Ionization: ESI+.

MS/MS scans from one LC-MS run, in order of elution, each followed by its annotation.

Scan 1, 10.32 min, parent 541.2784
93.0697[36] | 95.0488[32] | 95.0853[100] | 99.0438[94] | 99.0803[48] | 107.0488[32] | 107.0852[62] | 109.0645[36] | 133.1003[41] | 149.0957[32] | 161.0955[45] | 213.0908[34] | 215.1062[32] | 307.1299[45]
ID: Composition C31H41O8+; not identified further. Estimated probability 0.99.
Fragment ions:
93.0697 = C7H9+
95.0488 = C6H7O+
95.0853 = C7H11+
99.0438 = C5H7O2+
99.0803 = C6H11O+
107.0488 = C7H7O+
107.0852 = C8H11+
109.0645 = C7H9O+
149.0957 = C10H13O+
161.0955 = C11H13O+
213.0908 = C14H13O2+
215.1062 = C14H15O2+

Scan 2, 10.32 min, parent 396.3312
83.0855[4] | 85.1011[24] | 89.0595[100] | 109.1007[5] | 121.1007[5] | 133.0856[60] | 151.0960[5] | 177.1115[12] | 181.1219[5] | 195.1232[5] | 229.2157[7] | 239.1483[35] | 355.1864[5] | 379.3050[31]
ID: C20H46NO6+; most likely C20H42O6 as [M+NH4]+. No structure assigned. Estimated probability 0.94.
Structure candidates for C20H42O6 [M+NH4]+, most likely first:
52% 2-[2-[2-[2-(2-decoxyethoxy)ethoxy]ethoxy]ethoxy]ethanol, CCCCCCCCCCOCCOCCOCCOCCOCCO
6% CCCCC(C)CCCCOCCOCCOCCOCCOCCO
5% CCCCCCC(C)CCOCCOCCOCCOCCOCCO
4% CC(C)CCCCCCCOCCOCCOCCOCCOCCO
4% CCCCCC(C)CCCOCCOCCOCCOCCOCCO
29% other
Fragment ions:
83.0855 = C6H11+
85.1011 = C6H13+
89.0595 = C4H9O2+
109.1007 = C8H13+
151.0960 = C6H15O4+
177.1115 = C8H17O4+
181.1219 = C11H17O2+
239.1483 = C10H23O6+ loss of C10H23N
379.3050 = C20H43O6+ loss of NH3

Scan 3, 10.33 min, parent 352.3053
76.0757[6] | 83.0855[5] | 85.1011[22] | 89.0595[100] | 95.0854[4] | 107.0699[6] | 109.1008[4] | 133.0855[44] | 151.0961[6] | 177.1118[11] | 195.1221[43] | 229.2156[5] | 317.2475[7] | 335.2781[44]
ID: C18H42NO5+; most likely C18H38O5 as [M+NH4]+. No structure assigned. Estimated probability 0.97.
Structure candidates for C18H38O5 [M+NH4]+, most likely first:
37% 2-[2-[2-(2-decoxyethoxy)ethoxy]ethoxy]ethanol, CCCCCCCCCCOCCOCCOCCOCCO
5% 2-[2-[2-[2-(8-methylnonoxy)ethoxy]ethoxy]ethoxy]ethanol, CC(C)CCCCCCCOCCOCCOCCOCCO
58% other
Fragment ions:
83.0855 = C6H11+
85.1011 = C6H13+
95.0854 = C7H11+
107.0699 = C4H11O3+
109.1008 = C8H13+
151.0961 = C6H15O4+
195.1221 = C8H19O5+ loss of C10H23N
335.2781 = C18H39O5+ loss of NH3

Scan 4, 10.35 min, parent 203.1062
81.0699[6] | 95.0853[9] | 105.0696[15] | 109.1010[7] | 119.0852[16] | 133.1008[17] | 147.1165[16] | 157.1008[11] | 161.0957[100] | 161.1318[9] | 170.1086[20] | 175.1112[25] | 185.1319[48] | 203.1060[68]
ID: Composition C13H15O2+; not identified further. Estimated probability 1.00.
Fragment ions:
81.0699 = C6H9+ loss of C7H6O2
95.0853 = C7H11+ loss of C6H4O2
105.0696 = C8H9+ loss of C5H6O2
119.0852 = C9H11+ loss of C4H4O2
147.1165 = C11H15+ loss of C2O2
157.1008 = C12H13+ loss of CH2O2
161.0957 = C11H13O+ loss of C2H2O
175.1112 = C12H15O+ loss of CO
203.1060 = C13H15O2+ precursor

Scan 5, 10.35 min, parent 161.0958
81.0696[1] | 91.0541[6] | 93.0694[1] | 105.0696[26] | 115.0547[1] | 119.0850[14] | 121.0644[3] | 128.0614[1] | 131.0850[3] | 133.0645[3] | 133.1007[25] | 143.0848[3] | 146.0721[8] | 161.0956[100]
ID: Composition C11H13O+; not identified further. Estimated probability 1.00.
Fragment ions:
91.0541 = C7H7+ loss of C4H6O
105.0696 = C8H9+ loss of C3H4O
119.0850 = C9H11+ loss of C2H2O
121.0644 = C8H9O+ loss of C3H4
131.0850 = C10H11+ loss of CH2O
133.0645 = C9H9O+ loss of C2H4
143.0848 = C11H11+ loss of H2O
146.0721 = C10H10O+•
161.0956 = C11H13O+ precursor

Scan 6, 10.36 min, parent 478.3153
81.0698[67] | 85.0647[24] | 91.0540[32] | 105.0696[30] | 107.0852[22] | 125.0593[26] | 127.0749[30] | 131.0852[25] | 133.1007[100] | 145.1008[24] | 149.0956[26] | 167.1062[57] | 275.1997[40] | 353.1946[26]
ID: Composition C27H44NO6+; not identified further. Estimated probability 0.99.
Fragment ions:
81.0698 = C6H9+
85.0647 = C5H9O+
91.0540 = C7H7+
105.0696 = C8H9+
107.0852 = C8H11+
125.0593 = C7H9O2+
127.0749 = C7H11O2+
131.0852 = C10H11+
149.0956 = C10H13O+
167.1062 = C10H15O2+
275.1997 = C18H27O2+
353.1946 = C19H29O6+ loss of C8H15N

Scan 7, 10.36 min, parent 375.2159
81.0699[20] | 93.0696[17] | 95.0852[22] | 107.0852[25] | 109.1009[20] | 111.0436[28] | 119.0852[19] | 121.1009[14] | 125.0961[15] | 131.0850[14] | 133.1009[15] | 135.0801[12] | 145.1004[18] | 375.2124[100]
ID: No confident match or formula.

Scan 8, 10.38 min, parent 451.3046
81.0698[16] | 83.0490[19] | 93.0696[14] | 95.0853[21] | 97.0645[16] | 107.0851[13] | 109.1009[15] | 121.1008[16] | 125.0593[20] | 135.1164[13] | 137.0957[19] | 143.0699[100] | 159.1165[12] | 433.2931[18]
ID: Composition C26H43O6+; not identified further. Estimated probability 0.97.
Fragment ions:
81.0698 = C6H9+
83.0490 = C5H7O+
93.0696 = C7H9+
95.0853 = C7H11+
97.0645 = C6H9O+
107.0851 = C8H11+
109.1009 = C8H13+
125.0593 = C7H9O2+
135.1164 = C10H15+
137.0957 = C9H13O+
143.0699 = C7H11O3+
159.1165 = C12H15+
433.2931 = C26H41O5+ loss of H2O

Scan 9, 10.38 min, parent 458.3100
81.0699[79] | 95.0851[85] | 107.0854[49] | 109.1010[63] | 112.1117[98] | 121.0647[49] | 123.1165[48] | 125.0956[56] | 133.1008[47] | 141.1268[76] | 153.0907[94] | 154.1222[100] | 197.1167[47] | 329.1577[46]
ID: Best ion formula, uncertain: C24H44NO7+. Estimated probability 0.60.
Fragment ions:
81.0699 = C6H9+
95.0851 = C7H11+
107.0854 = C8H11+
109.1010 = C8H13+
112.1117 = C7H14N+
121.0647 = C8H9O+
123.1165 = C9H15+
125.0956 = C8H13O+
141.1268 = C9H17O+
153.0907 = C9H13O2+
154.1222 = C9H16NO+
197.1167 = C11H17O3+
329.1577 = C16H25O7+ loss of C8H19N

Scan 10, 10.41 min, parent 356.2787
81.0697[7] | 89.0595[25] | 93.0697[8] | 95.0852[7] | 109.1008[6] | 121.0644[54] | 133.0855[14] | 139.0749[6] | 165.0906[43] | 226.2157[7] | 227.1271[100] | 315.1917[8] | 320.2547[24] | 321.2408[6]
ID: Composition C20H38NO4+; not identified further. Estimated probability 1.00.
Fragment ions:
81.0697 = C6H9+
93.0697 = C7H9+
95.0852 = C7H11+
109.1008 = C8H13+
121.0644 = C8H9O+
139.0749 = C8H11O2+
165.0906 = C10H13O2+ loss of C10H25NO2
226.2157 = C14H28NO+ loss of C6H10O3
227.1271 = C12H19O4+ loss of C8H19N
321.2408 = C20H33O3+ loss of H2O + NH3

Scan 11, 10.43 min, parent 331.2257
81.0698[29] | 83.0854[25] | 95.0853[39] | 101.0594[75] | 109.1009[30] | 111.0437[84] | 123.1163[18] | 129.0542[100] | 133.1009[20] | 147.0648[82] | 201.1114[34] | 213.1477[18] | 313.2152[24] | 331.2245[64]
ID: Composition C21H31O3+; not identified further. Estimated probability 0.96.
Fragment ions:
81.0698 = C6H9+
83.0854 = C6H11+
95.0853 = C7H11+
101.0594 = C5H9O2+
109.1009 = C8H13+
111.0437 = C6H7O2+
123.1163 = C9H15+
129.0542 = C6H9O3+
213.1477 = C12H21O3+ loss of C9H10
313.2152 = C21H29O2+ loss of H2O
331.2245 = C21H31O3+ precursor

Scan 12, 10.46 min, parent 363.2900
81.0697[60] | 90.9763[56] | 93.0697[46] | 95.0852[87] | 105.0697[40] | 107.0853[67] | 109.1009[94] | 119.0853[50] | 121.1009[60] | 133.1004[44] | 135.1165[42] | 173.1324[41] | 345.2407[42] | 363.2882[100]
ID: Best ion formula, uncertain: C23H39O3+. Estimated probability 0.74.
Fragment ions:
81.0697 = C6H9+
93.0697 = C7H9+
95.0852 = C7H11+
105.0697 = C8H9+
107.0853 = C8H11+
109.1009 = C8H13+
119.0853 = C9H11+
135.1165 = C10H15+
173.1324 = C13H17+ loss of C10H22O3
363.2882 = C23H39O3+ precursor

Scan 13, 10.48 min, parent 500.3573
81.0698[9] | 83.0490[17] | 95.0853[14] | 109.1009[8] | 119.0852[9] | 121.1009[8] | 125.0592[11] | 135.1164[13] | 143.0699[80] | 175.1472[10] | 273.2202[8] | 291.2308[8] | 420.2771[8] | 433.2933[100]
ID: C27H50NO7+; most likely C27H46O7 as [M+NH4]+. No structure assigned. Estimated probability 0.98.
Fragment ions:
81.0698 = C6H9+
83.0490 = C5H7O+
95.0853 = C7H11+
109.1009 = C8H13+
119.0852 = C9H11+
125.0592 = C7H9O2+
135.1164 = C10H15+
143.0699 = C7H11O3+
175.1472 = C13H19+
273.2202 = C19H29O+
291.2308 = C19H31O2+
433.2933 = C26H41O5+ loss of CH9NO2

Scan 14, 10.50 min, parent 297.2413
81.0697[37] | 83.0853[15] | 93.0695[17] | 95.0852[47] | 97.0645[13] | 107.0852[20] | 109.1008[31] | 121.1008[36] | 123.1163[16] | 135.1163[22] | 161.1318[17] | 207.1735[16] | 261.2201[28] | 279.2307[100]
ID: Composition C18H33O3+; not identified further. Estimated probability 1.00.
Fragment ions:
81.0697 = C6H9+
83.0853 = C6H11+
93.0695 = C7H9+
95.0852 = C7H11+
97.0645 = C6H9O+
107.0852 = C8H11+ loss of C10H22O3
109.1008 = C8H13+ loss of C10H20O3
123.1163 = C9H15+ loss of C9H18O3
135.1163 = C10H15+ loss of C8H18O3
161.1318 = C12H17+ loss of C6H16O3
207.1735 = C14H23O+ loss of C4H10O2
261.2201 = C18H29O+ loss of 2 H2O
279.2307 = C18H31O2+ loss of H2O

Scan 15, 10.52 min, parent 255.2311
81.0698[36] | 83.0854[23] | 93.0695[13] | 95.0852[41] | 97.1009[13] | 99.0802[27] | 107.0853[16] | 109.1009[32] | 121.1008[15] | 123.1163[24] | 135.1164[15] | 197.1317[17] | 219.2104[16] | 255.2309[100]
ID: Composition C16H31O2+; not identified further. Estimated probability 1.00.
Fragment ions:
81.0698 = C6H9+ loss of C10H22O2
83.0854 = C6H11+ loss of C10H20O2
93.0695 = C7H9+ loss of C9H22O2
95.0852 = C7H11+ loss of C9H20O2
97.1009 = C7H13+ loss of C9H18O2
99.0802 = C6H11O+ loss of C10H20O
107.0853 = C8H11+ loss of C8H20O2
109.1009 = C8H13+ loss of C8H18O2
123.1163 = C9H15+ loss of C7H16O2
135.1164 = C10H15+ loss of C6H16O2
219.2104 = C16H27+ loss of 2 H2O
255.2309 = C16H31O2+ precursor

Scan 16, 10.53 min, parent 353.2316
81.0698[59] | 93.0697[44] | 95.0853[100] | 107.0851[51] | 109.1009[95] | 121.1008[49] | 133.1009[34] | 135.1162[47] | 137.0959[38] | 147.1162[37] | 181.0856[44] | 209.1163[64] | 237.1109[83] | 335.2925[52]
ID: C20H33O5+; most likely C20H32O5 as [M+H]+. No structure assigned. Estimated probability 0.82.
Fragment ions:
81.0698 = C6H9+
93.0697 = C7H9+
95.0853 = C7H11+
107.0851 = C8H11+
109.1009 = C8H13+
135.1162 = C10H15+
137.0959 = C9H13O+
147.1162 = C11H15+
181.0856 = C10H13O3+ loss of C10H20O2
209.1163 = C12H17O3+ loss of C8H16O2
237.1109 = C13H17O4+ loss of C7H16O

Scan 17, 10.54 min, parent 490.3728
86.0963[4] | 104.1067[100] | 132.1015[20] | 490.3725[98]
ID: Composition C26H52NO7+; not identified further. Estimated probability 0.99.
Fragment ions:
104.1067 = C5H14NO+
132.1015 = C6H14NO2+
490.3725 = C26H52NO7+ precursor

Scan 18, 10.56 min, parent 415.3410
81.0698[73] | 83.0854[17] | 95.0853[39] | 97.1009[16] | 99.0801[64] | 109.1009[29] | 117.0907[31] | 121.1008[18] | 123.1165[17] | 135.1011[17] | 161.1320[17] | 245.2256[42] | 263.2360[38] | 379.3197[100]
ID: C24H47O5+; most likely C24H46O5 as [M+H]+. No structure assigned. Estimated probability 0.99.
Structure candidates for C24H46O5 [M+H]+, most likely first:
39% 2,2-bis(hydroxymethyl)butyl (Z)-12-hydroxyoctadec-9-enoate, CCCCCCC(O)CC=CCCCCCCCC(=O)OCC(CC)(CO)CO
61% other
Fragment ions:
81.0698 = C6H9+
83.0854 = C6H11+
95.0853 = C7H11+
97.1009 = C7H13+
99.0801 = C6H11O+
109.1009 = C8H13+
117.0907 = C6H13O2+
123.1165 = C9H15+
135.1011 = C6H15O3+
161.1320 = C12H17+
379.3197 = C24H43O3+ loss of 2 H2O

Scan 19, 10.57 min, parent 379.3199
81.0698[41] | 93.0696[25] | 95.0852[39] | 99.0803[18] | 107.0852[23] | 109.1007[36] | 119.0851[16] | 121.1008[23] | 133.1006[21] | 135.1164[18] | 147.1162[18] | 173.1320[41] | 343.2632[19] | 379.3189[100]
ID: Best ion formula, uncertain: C24H43O3+. Estimated probability 0.78. Co-elutes with 18, which gives this ion as a fragment: possibly formed in the source.
Fragment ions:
81.0698 = C6H9+
93.0696 = C7H9+
95.0852 = C7H11+
99.0803 = C6H11O+
107.0852 = C8H11+
109.1007 = C8H13+
119.0851 = C9H11+
135.1164 = C10H15+
147.1162 = C11H15+
173.1320 = C13H17+
379.3189 = C24H43O3+ precursor

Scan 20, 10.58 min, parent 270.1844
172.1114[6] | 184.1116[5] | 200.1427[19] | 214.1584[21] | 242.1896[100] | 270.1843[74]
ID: Composition C18H24NO+; not identified further. Estimated probability 1.00.
Fragment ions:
172.1114 = C12H14N+ loss of C6H10O
184.1116 = C13H14N+ loss of C5H10O
200.1427 = C14H18N+ loss of C4H6O
214.1584 = C15H20N+ loss of C3H4O
242.1896 = C17H24N+ loss of CO
270.1843 = C18H24NO+ precursor

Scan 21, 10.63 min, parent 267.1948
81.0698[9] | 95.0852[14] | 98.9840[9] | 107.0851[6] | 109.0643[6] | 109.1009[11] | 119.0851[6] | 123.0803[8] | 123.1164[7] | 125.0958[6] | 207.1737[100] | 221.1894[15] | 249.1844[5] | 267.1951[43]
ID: C16H27O3+; most likely C16H26O3 as [M+H]+. No structure assigned. Estimated probability 0.76.
Structure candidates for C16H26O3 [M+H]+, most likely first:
13% CCCCCCCc1oc(CCC(=O)O)c(C)c1C (in silico)
3% CCCCCCc1oc(CCCC(=O)O)c(C)c1C (in silico)
84% other
Fragment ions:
81.0698 = C6H9+ loss of C10H18O3
95.0852 = C7H11+ loss of C9H16O3
107.0851 = C8H11+ loss of C8H16O3
109.0643 = C7H9O+ loss of C9H18O2
109.1009 = C8H13+ loss of C8H14O3
119.0851 = C9H11+ loss of C7H16O3
123.0803 = C8H11O+ loss of C8H16O2
123.1164 = C9H15+ loss of C7H12O3
125.0958 = C8H13O+ loss of C8H14O2
207.1737 = C14H23O+ loss of C2H4O2
221.1894 = C15H25O+ loss of CH2O2
249.1844 = C16H25O2+ loss of H2O
267.1951 = C16H27O3+ precursor

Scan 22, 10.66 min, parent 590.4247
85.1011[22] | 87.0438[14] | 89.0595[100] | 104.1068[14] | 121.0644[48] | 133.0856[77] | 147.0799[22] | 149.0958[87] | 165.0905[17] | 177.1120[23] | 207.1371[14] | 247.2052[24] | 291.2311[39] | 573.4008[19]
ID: Composition C31H60NO9+; not identified further. Estimated probability 1.00.
Fragment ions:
85.1011 = C6H13+
87.0438 = C4H7O2+
121.0644 = C8H9O+
147.0799 = C10H11O+
149.0958 = C10H13O+
165.0905 = C10H13O2+
207.1371 = C13H19O2+
247.2052 = C17H27O+
291.2311 = C19H31O2+

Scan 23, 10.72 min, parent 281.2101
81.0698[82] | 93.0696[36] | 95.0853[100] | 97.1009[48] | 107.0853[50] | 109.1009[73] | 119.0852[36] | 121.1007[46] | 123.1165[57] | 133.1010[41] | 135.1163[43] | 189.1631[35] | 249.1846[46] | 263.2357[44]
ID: Composition C17H29O3+; not identified further. Estimated probability 0.99.
Fragment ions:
81.0698 = C6H9+
93.0696 = C7H9+ loss of C10H20O3
95.0853 = C7H11+ loss of C10H18O3
97.1009 = C7H13+ loss of C10H16O3
107.0853 = C8H11+ loss of C9H18O3
109.1009 = C8H13+ loss of C9H16O3
119.0852 = C9H11+ loss of C8H18O3
123.1165 = C9H15+ loss of C8H14O3
135.1163 = C10H15+ loss of C7H14O3
189.1631 = C14H21+ loss of C3H8O3
249.1846 = C16H25O2+ loss of CH4O

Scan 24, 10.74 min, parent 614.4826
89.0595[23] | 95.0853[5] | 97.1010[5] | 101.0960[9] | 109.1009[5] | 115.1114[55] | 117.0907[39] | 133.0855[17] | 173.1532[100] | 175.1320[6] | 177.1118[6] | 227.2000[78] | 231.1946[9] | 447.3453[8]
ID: C31H68NO10+; most likely C31H64O10 as [M+NH4]+. No structure assigned. Likely class: Organooxygen compounds. Estimated probability 0.94.
Structure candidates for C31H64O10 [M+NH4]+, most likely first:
43% CCCCOCC(C)OCC(C)OCC(C)OCC(C)OCC(C)OCC(C)OCC(C)OCC(C)OCC(C)O
14% CCCCOC(C)COC(C)COC(C)COC(C)COC(C)COC(C)COC(C)COC(C)COC(C)CO
43% other
Fragment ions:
89.0595 = C4H9O2+
95.0853 = C7H11+
97.1010 = C7H13+
101.0960 = C6H13O+
109.1009 = C8H13+
115.1114 = C7H15O+
117.0907 = C6H13O2+
173.1532 = C10H21O2+
175.1320 = C9H19O3+
177.1118 = C8H17O4+
227.2000 = C14H27O2+
231.1946 = C13H27O3+

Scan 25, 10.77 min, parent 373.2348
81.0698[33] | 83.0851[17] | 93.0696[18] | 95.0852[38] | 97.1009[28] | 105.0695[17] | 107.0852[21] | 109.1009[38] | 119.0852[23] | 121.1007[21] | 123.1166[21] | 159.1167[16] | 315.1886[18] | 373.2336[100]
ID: Composition C21H34NaO4+; not identified further. This ion alone may not settle the call. Estimated probability 0.90.
Fragment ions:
81.0698 = C6H9+
83.0851 = C6H11+
93.0696 = C7H9+
95.0852 = C7H11+
97.1009 = C7H13+
105.0695 = C8H9+
107.0852 = C8H11+
109.1009 = C8H13+
119.0852 = C9H11+
123.1166 = C9H15+
159.1167 = C12H15+
373.2336 = C21H34NaO4+ precursor

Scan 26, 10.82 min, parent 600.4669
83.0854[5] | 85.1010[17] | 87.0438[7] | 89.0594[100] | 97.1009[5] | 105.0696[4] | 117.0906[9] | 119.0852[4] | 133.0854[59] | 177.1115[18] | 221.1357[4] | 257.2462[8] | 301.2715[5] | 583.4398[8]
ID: C30H66NO10+; most likely C30H62O10 as [M+NH4]+. No structure assigned. Estimated probability 0.94.
Structure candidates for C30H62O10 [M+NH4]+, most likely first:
51% CCCCCCCCCCOCC(C)OCC(C)OCCOCCOCCOCCOCCOCCOCCO
3% Polidocanol, CCCCCCCCCCCCOCCOCCOCCOCCOCCOCCOCCOCCOCCO
46% other
Fragment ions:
83.0854 = C6H11+
85.1010 = C6H13+
87.0438 = C4H7O2+
89.0594 = C4H9O2+
97.1009 = C7H13+
105.0696 = C8H9+
117.0906 = C6H13O2+
177.1115 = C8H17O4+
257.2462 = C16H33O2+
583.4398 = C30H63O10+ loss of NH3

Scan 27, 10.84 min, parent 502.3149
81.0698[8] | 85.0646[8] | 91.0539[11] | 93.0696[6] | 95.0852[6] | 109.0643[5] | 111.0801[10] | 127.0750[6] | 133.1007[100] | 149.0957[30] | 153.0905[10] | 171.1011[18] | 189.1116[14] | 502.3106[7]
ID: Composition C29H44NO6+; not identified further. Estimated probability 1.00.
Fragment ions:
81.0698 = C6H9+
85.0646 = C5H9O+
91.0539 = C7H7+
93.0696 = C7H9+
95.0852 = C7H11+
109.0643 = C7H9O+
111.0801 = C7H11O+
127.0750 = C7H11O2+
149.0957 = C10H13O+
153.0905 = C9H13O2+
171.1011 = C9H15O3+
189.1116 = C9H17O4+
502.3106 = C29H44NO6+ precursor

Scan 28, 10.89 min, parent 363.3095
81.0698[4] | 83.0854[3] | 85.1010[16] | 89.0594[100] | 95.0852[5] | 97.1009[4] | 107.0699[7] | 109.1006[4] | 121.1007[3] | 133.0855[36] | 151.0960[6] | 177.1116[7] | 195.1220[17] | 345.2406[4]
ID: Composition C20H43O5+; not identified further. Estimated probability 1.00.
Fragment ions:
85.1010 = C6H13+
95.0852 = C7H11+
107.0699 = C4H11O3+
109.1006 = C8H13+
151.0960 = C6H15O4+
195.1220 = C8H19O5+ loss of C12H24

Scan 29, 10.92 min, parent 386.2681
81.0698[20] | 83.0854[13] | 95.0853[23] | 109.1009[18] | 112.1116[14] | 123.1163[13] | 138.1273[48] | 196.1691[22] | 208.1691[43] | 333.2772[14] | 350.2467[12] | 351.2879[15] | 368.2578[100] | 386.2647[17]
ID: Composition C24H36NO3+; not identified further. Estimated probability 1.00.
Fragment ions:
81.0698 = C6H9+
83.0854 = C6H11+
95.0853 = C7H11+
109.1009 = C8H13+
112.1116 = C7H14N+
123.1163 = C9H15+
138.1273 = C9H16N+
196.1691 = C12H22NO+ loss of C12H14O2
208.1691 = C13H22NO+ loss of C11H14O2
350.2467 = C24H32NO+ loss of 2 H2O
368.2578 = C24H34NO2+ loss of H2O
386.2647 = C24H36NO3+ precursor

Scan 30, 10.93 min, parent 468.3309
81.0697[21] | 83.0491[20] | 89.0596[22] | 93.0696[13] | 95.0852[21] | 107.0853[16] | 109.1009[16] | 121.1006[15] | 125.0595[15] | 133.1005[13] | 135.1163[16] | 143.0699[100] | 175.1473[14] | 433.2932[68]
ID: Composition C26H46NO6+; not identified further. Estimated probability 0.99.
Fragment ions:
81.0697 = C6H9+
83.0491 = C5H7O+
93.0696 = C7H9+
95.0852 = C7H11+
107.0853 = C8H11+
109.1009 = C8H13+
125.0595 = C7H9O2+
135.1163 = C10H15+
143.0699 = C7H11O3+
175.1473 = C13H19+
433.2932 = C26H41O5+ loss of H2O + NH3
